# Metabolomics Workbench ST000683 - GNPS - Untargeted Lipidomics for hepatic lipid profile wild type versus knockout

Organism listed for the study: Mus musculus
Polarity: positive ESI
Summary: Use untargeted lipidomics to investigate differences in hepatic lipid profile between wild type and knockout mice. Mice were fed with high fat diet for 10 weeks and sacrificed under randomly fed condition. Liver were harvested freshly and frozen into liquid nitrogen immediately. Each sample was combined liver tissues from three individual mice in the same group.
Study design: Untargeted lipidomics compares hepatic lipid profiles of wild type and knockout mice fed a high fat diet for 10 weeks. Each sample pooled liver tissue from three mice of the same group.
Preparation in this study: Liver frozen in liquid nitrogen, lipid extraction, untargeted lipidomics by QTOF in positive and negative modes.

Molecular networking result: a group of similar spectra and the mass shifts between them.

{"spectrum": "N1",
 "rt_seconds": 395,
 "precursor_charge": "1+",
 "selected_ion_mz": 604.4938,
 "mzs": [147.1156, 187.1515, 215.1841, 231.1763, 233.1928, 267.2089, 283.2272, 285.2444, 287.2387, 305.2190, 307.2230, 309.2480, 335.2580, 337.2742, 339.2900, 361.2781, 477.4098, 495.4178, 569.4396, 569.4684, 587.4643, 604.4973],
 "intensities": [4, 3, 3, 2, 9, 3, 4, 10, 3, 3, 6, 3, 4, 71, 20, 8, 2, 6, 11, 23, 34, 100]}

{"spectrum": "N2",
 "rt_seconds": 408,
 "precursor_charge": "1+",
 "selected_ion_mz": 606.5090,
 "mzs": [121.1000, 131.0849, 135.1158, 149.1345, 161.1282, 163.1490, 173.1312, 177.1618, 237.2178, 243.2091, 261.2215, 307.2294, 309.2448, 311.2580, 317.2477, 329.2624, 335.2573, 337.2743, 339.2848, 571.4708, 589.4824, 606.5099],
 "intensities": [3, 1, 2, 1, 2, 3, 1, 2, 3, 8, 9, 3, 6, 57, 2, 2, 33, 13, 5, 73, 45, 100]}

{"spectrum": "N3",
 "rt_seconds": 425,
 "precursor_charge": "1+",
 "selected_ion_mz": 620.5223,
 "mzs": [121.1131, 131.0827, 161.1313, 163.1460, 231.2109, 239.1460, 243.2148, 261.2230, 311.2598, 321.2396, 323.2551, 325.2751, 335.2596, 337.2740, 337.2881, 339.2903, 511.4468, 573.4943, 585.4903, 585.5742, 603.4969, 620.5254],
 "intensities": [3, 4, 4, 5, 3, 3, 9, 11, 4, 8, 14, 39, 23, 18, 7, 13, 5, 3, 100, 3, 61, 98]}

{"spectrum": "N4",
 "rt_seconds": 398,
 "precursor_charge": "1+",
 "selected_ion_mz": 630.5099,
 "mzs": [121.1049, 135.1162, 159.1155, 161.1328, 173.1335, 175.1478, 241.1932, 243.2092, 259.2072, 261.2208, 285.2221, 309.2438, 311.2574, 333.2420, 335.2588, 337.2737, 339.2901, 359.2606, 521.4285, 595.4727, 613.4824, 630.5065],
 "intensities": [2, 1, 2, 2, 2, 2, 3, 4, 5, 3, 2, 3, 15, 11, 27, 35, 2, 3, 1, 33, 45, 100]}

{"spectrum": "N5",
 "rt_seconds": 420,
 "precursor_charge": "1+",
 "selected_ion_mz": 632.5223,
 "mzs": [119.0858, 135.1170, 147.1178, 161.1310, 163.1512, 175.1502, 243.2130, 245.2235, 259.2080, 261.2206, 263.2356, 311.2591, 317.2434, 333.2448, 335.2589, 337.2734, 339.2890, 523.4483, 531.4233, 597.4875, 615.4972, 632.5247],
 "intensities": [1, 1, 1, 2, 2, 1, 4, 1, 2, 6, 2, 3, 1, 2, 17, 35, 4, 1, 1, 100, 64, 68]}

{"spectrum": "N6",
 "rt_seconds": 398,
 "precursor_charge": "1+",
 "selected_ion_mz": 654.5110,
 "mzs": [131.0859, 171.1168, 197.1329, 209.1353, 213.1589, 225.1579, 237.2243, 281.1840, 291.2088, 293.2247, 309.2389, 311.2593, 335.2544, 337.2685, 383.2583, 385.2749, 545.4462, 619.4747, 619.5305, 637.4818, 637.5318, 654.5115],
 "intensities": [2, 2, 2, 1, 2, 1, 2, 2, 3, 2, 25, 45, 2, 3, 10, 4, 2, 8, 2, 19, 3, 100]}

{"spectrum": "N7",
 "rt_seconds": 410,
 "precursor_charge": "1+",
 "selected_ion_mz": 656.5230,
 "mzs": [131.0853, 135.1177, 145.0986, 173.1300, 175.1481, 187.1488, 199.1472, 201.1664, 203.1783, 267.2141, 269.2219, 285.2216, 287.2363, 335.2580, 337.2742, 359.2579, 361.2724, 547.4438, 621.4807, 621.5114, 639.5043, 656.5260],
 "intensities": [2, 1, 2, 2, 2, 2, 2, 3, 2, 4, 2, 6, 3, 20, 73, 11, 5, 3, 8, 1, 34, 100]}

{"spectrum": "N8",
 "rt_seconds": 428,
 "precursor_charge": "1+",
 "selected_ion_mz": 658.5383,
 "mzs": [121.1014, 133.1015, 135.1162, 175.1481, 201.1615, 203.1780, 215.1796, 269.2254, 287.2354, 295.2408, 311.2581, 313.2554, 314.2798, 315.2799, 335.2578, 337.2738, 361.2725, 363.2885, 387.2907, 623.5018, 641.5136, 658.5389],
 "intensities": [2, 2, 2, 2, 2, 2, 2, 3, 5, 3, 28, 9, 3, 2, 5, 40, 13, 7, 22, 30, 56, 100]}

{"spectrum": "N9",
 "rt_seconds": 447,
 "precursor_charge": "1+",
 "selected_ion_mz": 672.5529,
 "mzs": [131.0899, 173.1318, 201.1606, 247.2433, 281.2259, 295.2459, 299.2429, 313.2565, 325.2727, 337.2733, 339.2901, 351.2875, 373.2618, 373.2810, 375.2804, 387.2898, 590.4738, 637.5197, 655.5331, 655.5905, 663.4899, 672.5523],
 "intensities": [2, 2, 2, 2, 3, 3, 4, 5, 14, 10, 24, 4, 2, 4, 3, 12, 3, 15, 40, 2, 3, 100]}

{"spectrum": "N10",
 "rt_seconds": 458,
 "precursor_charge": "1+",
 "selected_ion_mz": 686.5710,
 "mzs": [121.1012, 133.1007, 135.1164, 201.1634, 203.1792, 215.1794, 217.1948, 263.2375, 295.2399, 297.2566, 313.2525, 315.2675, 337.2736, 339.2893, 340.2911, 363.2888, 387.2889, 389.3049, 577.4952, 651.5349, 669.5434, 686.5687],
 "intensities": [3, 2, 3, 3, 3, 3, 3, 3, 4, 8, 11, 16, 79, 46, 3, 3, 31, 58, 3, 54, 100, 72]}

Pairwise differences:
N5 = N2 +C2H2 (26.0133)
N5 = N4 +H2 (2.0124)
N5 = N3 +C (12.0000)
N5 = N1 +C2H4 (28.0286)
N6 = N2 +C4 (48.0020)
N8 = N4 +C2H4 (28.0283)
N7 = N4 +C2H2 (26.0131)
N9 = N3 +C4H4 (52.0305)
N10 = N8 +C2H4 (28.0327)

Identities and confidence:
N5: C39H70NO5+; most likely C39H66O5 as [M+NH4]+. No structure assigned. Likely class: Glycerolipids.
N2: Level 3: DG 16:1_18:3 | C37H64O5 | [M+NH4]+.
N4: DG 36:6, C39H64O5, [M+NH4]+; diacylglycerol by its class-specific fragments. Only the total of carbons and double bonds is known.
N3: DG 35:4, C38H66O5, [M+NH4]+; diacylglycerol by its class-specific fragments. Only the total of carbons and double bonds is known.
N1: Best ion formula, uncertain: C37H66NO5+.
N6: Best ion formula, uncertain: C41H68NO5+.
N8: Level 3: DG 38:6 | C41H68O5 | [M+NH4]+. Only the total of carbons and double bonds is known.
N7: Level 3: DG 38:7 | C41H66O5 | [M+NH4]+. Only the total of carbons and double bonds is known.
N9: DG 39:6, C42H70O5, [M+NH4]+; diacylglycerol by its class-specific fragments.
N10: [M+NH4]+ of DG 40:6, C43H72O5 (rule-based lipid annotation).
